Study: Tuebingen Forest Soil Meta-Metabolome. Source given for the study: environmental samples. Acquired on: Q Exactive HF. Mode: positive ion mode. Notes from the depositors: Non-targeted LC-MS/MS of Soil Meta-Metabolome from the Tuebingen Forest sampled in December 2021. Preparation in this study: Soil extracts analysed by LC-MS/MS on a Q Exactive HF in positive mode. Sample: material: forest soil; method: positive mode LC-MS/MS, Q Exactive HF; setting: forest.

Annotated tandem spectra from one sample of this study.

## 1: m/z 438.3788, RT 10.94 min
376.3578 3.2
303.3214 5.8
239.1486 22.5 C10H23O6+
228.9333 3.1
228.9019 3.3
195.1231 4.8 C8H19O5+
177.1118 7.5
133.0860 47.1
129.9873 9.1
95.0859 3.2
90.0636 5.3
89.0602 100.0
74.0970 28.2
71.0858 5.0 C5H11+
57.0705 5.7 C4H9+
Which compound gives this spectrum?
The ion is C23H52NO6+.

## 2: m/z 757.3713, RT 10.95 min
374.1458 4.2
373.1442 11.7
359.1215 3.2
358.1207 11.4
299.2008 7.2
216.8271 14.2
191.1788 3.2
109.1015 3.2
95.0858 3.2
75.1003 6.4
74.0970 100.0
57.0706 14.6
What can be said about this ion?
No annotation.

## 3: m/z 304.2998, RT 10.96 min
304.2997 100.0 C21H38N+ (precursor)
151.9692 1.6
129.9876 16.1
91.0545 1.6
90.9769 2.0
85.9981 2.6
85.1014 1.8 C6H13+
81.0533 1.8
80.0500 42.3 C5H6N+
71.0861 2.6 C5H11+
62.9824 7.1
57.0705 7.4 C4H9+
Best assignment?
[M]+ of C21H38N: Cetylpyridinium, CCCCCCCCCCCCCCCC[n+]1ccccc1, or an isomer much like it.
Structure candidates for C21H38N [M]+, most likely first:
- Cetylpyridinium, CCCCCCCCCCCCCCCC[n+]1ccccc1 (0.92)
- something else (0.08)

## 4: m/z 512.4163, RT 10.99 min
327.2012 5.5 C14H31O8+
303.3275 3.4
283.2626 6.3
256.2629 6.2
177.1117 10.6 C8H17O4+
134.0891 4.0
133.0859 44.9
130.0862 3.0
90.0632 4.2
89.0602 100.0 C4H9O2+
74.0970 28.3
57.0706 9.2 C4H9+
Which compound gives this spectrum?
The ion is C26H58NO8+.

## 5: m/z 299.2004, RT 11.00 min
299.2004 100.0 C20H27O2+ (precursor)
284.1772 2.2 C19H24O2+•
253.1952 1.9 C19H25+ (loss of CH2O2)
229.1213 0.7
215.1069 3.3 C14H15O2+ (loss of C6H12)
211.1481 1.7 C16H19+ (loss of C4H8O2)
211.1122 0.9 C15H15O+ (loss of C5H12O)
203.1060 1.0
201.1283 0.8 C14H17O+ (loss of C6H10O)
199.0758 1.0 C13H11O2+
189.0903 1.2
187.1116 0.9 C13H15O+
185.0950 0.7
177.0909 1.6 C11H13O2+
175.0753 1.3 C11H11O2+
173.0962 0.8 C12H13O+
161.0963 1.0 C11H13O+
161.0593 2.9 C10H9O2+
159.1167 0.9 C12H15+
159.0793 0.8
155.0854 0.7 C12H11+
133.1009 0.9
93.0705 0.8 C7H9+
88.0760 0.8
74.0971 2.7
73.0288 2.1 C3H5O2+
69.0705 1.5 C5H9+
57.0707 0.8 C4H9+
What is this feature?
The ion is C20H27O2+.

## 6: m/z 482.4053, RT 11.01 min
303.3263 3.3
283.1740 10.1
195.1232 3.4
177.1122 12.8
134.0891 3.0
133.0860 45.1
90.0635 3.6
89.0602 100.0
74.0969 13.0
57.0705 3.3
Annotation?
Ion C25H56NO7+, likely [M+NH4]+ of C25H52O7; structure open.
Structure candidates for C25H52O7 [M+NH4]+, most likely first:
- CCCCCCCCCCCCCOCCOCCOCCOCCOCCOCCO (0.21)
- CCCCCCCCCCCC(C)OCCOCCOCCOCCOCCOCCO (in silico) (0.12)
- CC(C)CCCCCCCCCCOCCOCCOCCOCCOCCOCCO (0.03)
- something else (0.64)

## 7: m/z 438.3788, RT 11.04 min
342.7989 3.3
239.1481 21.2
220.2607 6.2
177.1121 6.6
151.0965 4.1 C6H15O4+
133.0858 56.8
129.9875 20.7
89.0601 100.0
87.0445 3.8
74.0971 27.6
62.9823 4.0
57.0706 5.5 C4H9+
What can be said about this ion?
The ion is C23H52NO6+.

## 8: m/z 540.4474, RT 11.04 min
495.4049 4.6
480.3635 8.7
341.3599 4.6
340.3566 21.5
327.2005 5.8
296.3306 16.9
228.0834 3.2
217.8828 13.9
177.1116 10.8
141.0160 4.0
133.0859 52.9
130.0863 3.4
109.1019 3.1
102.0917 6.3
95.0857 4.4 C7H11+
90.0632 3.7
89.0602 100.0
88.0761 8.8
87.0444 4.7 C4H7O2+
81.0705 3.5
74.0970 35.6
73.0289 4.6 C3H5O2+
71.0861 7.8 C5H11+
70.0657 6.2
69.0704 4.1 C5H9+
64.9781 4.2
57.0706 10.5 C4H9+
Best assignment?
The ion is C28H62NO8+.

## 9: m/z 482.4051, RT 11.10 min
283.1753 14.3 C12H27O7+
219.7516 6.1
191.1792 6.4 C14H23+
178.0495 8.1
177.1120 11.1
133.0860 47.4
90.0634 4.6
89.0602 100.0
87.0442 3.1
74.0970 16.1
57.0706 5.4 C4H9+
What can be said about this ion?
Ion C25H56NO7+, likely [M+NH4]+ of C25H52O7; structure open. Likely class: Organooxygen compounds.
Structure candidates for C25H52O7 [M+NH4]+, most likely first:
- CCCCCCCCCCCCCOCCOCCOCCOCCOCCOCCO (0.21)
- CCCCCCCCCCCC(C)OCCOCCOCCOCCOCCOCCO (in silico) (0.12)
- CC(C)CCCCCCCCCCOCCOCCOCCOCCOCCOCCO (0.03)
- something else (0.64)

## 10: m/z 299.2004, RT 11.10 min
299.2004 100.0 C20H27O2+ (precursor)
285.1821 0.8
284.1778 2.2 C19H24O2+•
256.2632 1.3
253.1953 2.4 C19H25+ (loss of CH2O2)
241.1960 0.6 C18H25+ (loss of C2H2O2)
231.1398 1.1
215.1064 3.5 C14H15O2+ (loss of C6H12)
199.0756 0.9 C13H11O2+
197.1313 0.8
189.0909 0.8 C12H13O2+
185.0962 0.9 C13H13O+
177.0907 2.0 C11H13O2+
175.0753 1.1 C11H11O2+
173.0953 1.0
161.0959 0.8 C11H13O+
161.0591 3.2 C10H9O2+
159.1171 0.9 C12H15+
159.0812 0.9 C11H11O+
131.0854 0.8 C10H11+
109.1012 0.8 C8H13+
95.0859 0.8 C7H11+
81.0702 0.9 C6H9+
74.0968 2.8
73.0290 1.6 C3H5O2+
69.0705 1.2 C5H9+
57.0704 1.5 C4H9+
56.9315 0.7
Best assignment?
The ion is C20H27O2+.

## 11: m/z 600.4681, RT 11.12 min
528.8815 3.2
303.3200 4.3
300.2029 4.1
299.1999 4.7
216.8107 29.7
210.7917 3.2
191.1794 7.3 C14H23+
177.1122 8.7 C8H17O4+
133.0860 40.1
119.0859 4.3 C9H11+
109.1009 3.6
107.0854 3.3
95.0860 5.7 C7H11+
89.0602 100.0 C4H9O2+
87.0446 4.7 C4H7O2+
81.0701 3.5
74.0970 74.7
57.0704 11.4 C4H9+
55.0550 3.1
Which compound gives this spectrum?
The ion is C30H66NO10+.

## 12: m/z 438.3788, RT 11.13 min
239.1490 21.3 C10H23O6+
220.2689 6.1
195.1230 4.3 C8H19O5+
177.1121 7.7
133.0858 45.3
129.9874 15.0
107.0705 3.8
90.9765 3.3
90.0636 5.7
89.0602 100.0
87.0445 4.5 C4H7O2+
74.0970 28.5
71.0860 3.0
62.9824 4.7
57.0705 7.4 C4H9+
Identity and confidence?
The ion is C23H52NO6+.

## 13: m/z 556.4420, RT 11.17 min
376.1243 3.3
371.2256 4.4
343.1623 4.2
226.9512 6.2
216.9226 5.1
177.1118 15.3 C8H17O4+
158.9635 5.0
134.0889 4.9
133.0861 47.6
90.9769 9.5
90.0636 7.3
89.0602 100.0 C4H9O2+
87.0443 4.3 C4H7O2+
80.9481 4.2
74.0971 25.2
71.0862 3.2
57.0704 3.3
Identity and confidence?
The ion is C28H62NO9+.

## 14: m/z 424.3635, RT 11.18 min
424.3586 23.7
359.1564 8.7
303.3369 24.1
256.1319 5.0
239.1485 15.7
195.1226 6.3 C8H19O5+
177.1125 9.4
133.0860 47.1
95.0853 5.4 C7H11+
89.0602 100.0
74.0970 60.3
73.0291 5.4 C3H5O2+
57.0706 13.9 C4H9+
57.0479 4.8
Which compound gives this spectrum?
The ion is C22H50NO6+.

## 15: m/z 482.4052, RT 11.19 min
303.3275 3.7
283.1748 11.4 C12H27O7+
177.1122 11.4
133.0859 44.6
90.0633 4.1
89.0602 100.0
74.0970 13.0
57.0704 6.0 C4H9+
Annotation?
Ion C25H56NO7+, likely [M+NH4]+ of C25H52O7; structure open.
Structure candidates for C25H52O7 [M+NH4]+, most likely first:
- CCCCCCCCCCCCCOCCOCCOCCOCCOCCOCCO (0.21)
- CCCCCCCCCCCC(C)OCCOCCOCCOCCOCCOCCO (in silico) (0.12)
- CC(C)CCCCCCCCCCOCCOCCOCCOCCOCCOCCO (0.03)
- something else (0.64)

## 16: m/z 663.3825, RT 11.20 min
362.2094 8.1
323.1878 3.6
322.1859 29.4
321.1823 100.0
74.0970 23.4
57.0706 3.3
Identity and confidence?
Unknown.

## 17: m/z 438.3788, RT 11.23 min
438.3756 5.3 C23H52NO6+ (precursor)
303.3373 8.1
240.1531 3.3
239.1483 21.1
177.1110 4.0
151.0966 6.2 C6H15O4+
134.0901 3.4
133.0860 46.5
129.9876 16.3
90.0637 3.4
89.0602 100.0
83.0859 3.0
74.0971 27.6
71.0860 4.8 C5H11+
62.9823 5.6
59.9535 3.1
57.0704 7.5 C4H9+
Annotation?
The ion is C23H52NO6+.

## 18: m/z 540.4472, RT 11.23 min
480.3628 4.9
340.3570 12.8
328.2007 3.6
327.2003 5.3
303.3231 3.4
296.3309 8.8 C20H42N+
177.1112 12.9
134.0892 3.1
133.0859 50.5
90.0637 6.3
89.0602 100.0
88.0758 5.1
87.0444 3.2
85.1020 3.1
74.0970 28.0
71.0861 5.8 C5H11+
70.0660 3.6
57.0705 8.7 C4H9+
Best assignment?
The ion is C28H62NO8+.

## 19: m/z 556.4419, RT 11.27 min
371.2275 3.8
303.3179 5.1
226.9510 5.6
216.9223 4.7
191.1795 3.2
177.1118 8.4 C8H17O4+
158.9633 3.5
134.0895 5.9
133.0860 53.3
90.9768 8.3
90.0633 5.1
89.0602 100.0 C4H9O2+
87.0444 6.2 C4H7O2+
80.9481 4.8
74.0970 21.2
57.0704 5.9 C4H9+
Best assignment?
The ion is C28H62NO9+. Likely class: Organooxygen compounds.

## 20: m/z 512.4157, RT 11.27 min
327.1993 5.3
303.3114 3.1
256.2628 5.0
177.1118 12.3 C8H17O4+
134.0894 5.0
133.0861 44.1
90.9771 4.3
90.0634 4.2
89.0602 100.0 C4H9O2+
74.0970 20.2
71.0859 3.7
57.0704 5.0 C4H9+
What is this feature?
The ion is C26H58NO8+.

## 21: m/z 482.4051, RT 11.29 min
303.3289 4.3
283.1754 11.5 C12H27O7+
216.9208 15.5
216.8951 3.6
177.1124 11.4
133.0860 48.6
90.0638 4.5
89.0602 100.0
74.0971 12.6
57.0705 3.8
Best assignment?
Ion C25H56NO7+, likely [M+NH4]+ of C25H52O7; structure open. Likely class: Organooxygen compounds.
Structure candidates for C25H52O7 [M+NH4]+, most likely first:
- CCCCCCCCCCCCCOCCOCCOCCOCCOCCOCCO (0.21)
- CCCCCCCCCCCC(C)OCCOCCOCCOCCOCCOCCO (in silico) (0.12)
- CC(C)CCCCCCCCCCOCCOCCOCCOCCOCCOCCO (0.03)
- something else (0.64)

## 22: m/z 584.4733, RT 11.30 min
383.1579 5.1
341.3603 12.4
340.3571 49.6
303.3257 6.1
229.8494 3.1
218.0590 20.7
178.1158 3.8
177.1118 12.8 C8H17O4+
149.1332 3.5
141.0155 3.5
133.0861 48.3
102.0918 14.4
95.0857 5.0 C7H11+
93.0705 3.3
90.0634 5.7
89.0602 100.0 C4H9O2+
88.0765 18.7
87.0444 6.2 C4H7O2+
74.0969 30.2
73.0289 5.1 C3H5O2+
71.0859 7.5 C5H11+
70.0657 7.9
57.0705 9.5 C4H9+
Which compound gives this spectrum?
The ion is C30H66NO9+. Likely class: Organooxygen compounds.
